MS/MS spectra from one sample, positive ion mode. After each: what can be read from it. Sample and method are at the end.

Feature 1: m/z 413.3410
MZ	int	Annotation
81.0700	404	C6H9+
93.0698	177	C7H9+
95.0855	491	C7H11+
97.1011	219
105.0698	161	C8H9+
107.0855	322	C8H11+
109.1011	385	C8H13+
119.0855	203	C9H11+
121.1011	325	C9H13+
123.1167	141	C9H15+
133.1011	241	C10H13+
135.1167	357	C10H15+
147.1167	333	C11H15+
149.1325	306	C11H17+
159.1168	141	C12H15+
161.1324	299	C12H17+
163.1481	198	C12H19+
173.1324	122	C13H17+
175.1481	223	C13H19+
189.1636	169	C14H21+
201.1637	186	C15H21+
203.1795	156	C15H23+
215.1795	303	C16H23+
229.1950	191	C17H25+
243.2106	186	C18H27+
277.2156	173	C18H29O2+
303.2311	173	C20H31O2+
413.3413	1000	C28H45O2+ precursor
-> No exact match. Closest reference: ChenoDeoxyCholic acid, CC(CCC(=O)O)C1CCC2C3C(O)CC4CC(O)CCC4(C)C3CCC12C ([M+H-2H2O]+ 357.2788), shifted by +56.0626 (+C4H8). That gives C28H45O2+. Treat the relationship as a lead only. Retention time: 5.4 min.

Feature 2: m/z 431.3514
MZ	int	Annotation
81.0700	313
89.0597	697
93.0699	136
95.0855	353	C7H11+
97.1011	160
105.0699	118	C8H9+
107.0854	219	C8H11+
109.1011	275	C8H13+
119.0855	160	C9H11+
121.1011	244	C9H13+
123.1167	110	C9H15+
133.0858	443
133.1012	161	C10H13+
135.1167	292	C10H15+
147.1168	247	C11H15+
149.1324	220	C11H17+
161.1324	237	C12H17+
163.1480	149	C12H19+
175.1480	182	C13H19+
177.1120	120
189.1637	164	C14H21+
201.1636	150	C15H21+
203.1795	133	C15H23+
215.1794	255	C16H23+
229.1949	170	C17H25+
243.2106	234	C18H27+
413.3412	1000	C28H45O2+ (loss of H2O)
414.3445	179
-> Level 3: related to the [M+H-H2O]+ ion of 5beta-Cholestane-3alpha,7alpha,26-triol, CC(CO)CCCC(C)C1CCC2C3C(O)CC4CC(O)CCC4(C)C3CCC12C, with +CO (+27.9949 Da). Ion formula C28H47O3+. The link is tentative. Retention time: 5.4 min.

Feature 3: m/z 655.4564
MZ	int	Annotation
57.0703	233	C4H9+
69.0701	400	C5H9+
71.0858	276	C5H11+
81.0699	549	C6H9+
83.0856	319	C6H11+
93.0698	328	C7H9+
95.0855	994	C7H11+
97.1011	229	C7H13+
105.0699	351	C8H9+
107.0855	696	C8H11+
109.1011	695	C8H13+
119.0854	264	C9H11+
121.0647	260	C8H9O+
121.1011	421	C9H13+
123.1167	339	C9H15+
135.0803	268	C9H11O+
137.1324	1000	C10H17+
145.1012	275	C11H13+
155.1430	917	C10H19O+
173.0960	315	C12H13O+
215.1430	293	C15H19O+
229.1586	412	C16H21O+
241.1582	253	C17H21O+
253.1946	604	C19H25+
281.1895	317	C20H25O+
435.3257	598	C30H43O2+
453.3347	375	C30H45O3+
637.4467	233	C40H61O6+ (loss of H2O)
-> Best ion formula, uncertain: C40H63O7+. Estimated probability 0.79. Retention time: 5.5 min.

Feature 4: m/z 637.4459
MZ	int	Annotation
69.0702	314	C5H9+
81.0700	372	C6H9+
83.0856	311	C6H11+
93.0698	345	C7H9+
95.0855	591	C7H11+
105.0698	483	C8H9+
107.0855	686	C8H11+
109.1011	419	C8H13+
119.0856	489	C9H11+
121.1011	397	C9H13+
123.1169	254	C9H15+
133.1010	366	C10H13+
135.0805	294	C9H11O+
135.1166	251	C10H15+
137.1324	329	C10H17+
145.1014	278	C11H13+
147.1168	338	C11H15+
155.1431	415	C10H19O+
173.0960	254	C12H13O+
175.1478	302	C13H19+
189.1637	232	C14H21+
203.1794	314	C15H23+
215.1436	253	C15H19O+
229.1585	365	C16H21O+
241.1593	230	C17H21O+
435.3254	640	C30H43O2+
619.4366	282	C40H59O5+ (loss of H2O)
637.4457	1000	C40H61O6+ precursor
-> Best ion formula, uncertain: C40H61O6+. Estimated probability 0.56. Possibly an in-source product of scan 3. Retention time: 5.5 min.

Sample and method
Source given for the study: environmental samples
MS platform: Q Exactive
Preparation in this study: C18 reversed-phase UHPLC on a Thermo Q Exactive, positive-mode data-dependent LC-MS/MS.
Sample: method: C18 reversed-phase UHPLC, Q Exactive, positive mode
Title: EMP 500 Metabolomics
Tags: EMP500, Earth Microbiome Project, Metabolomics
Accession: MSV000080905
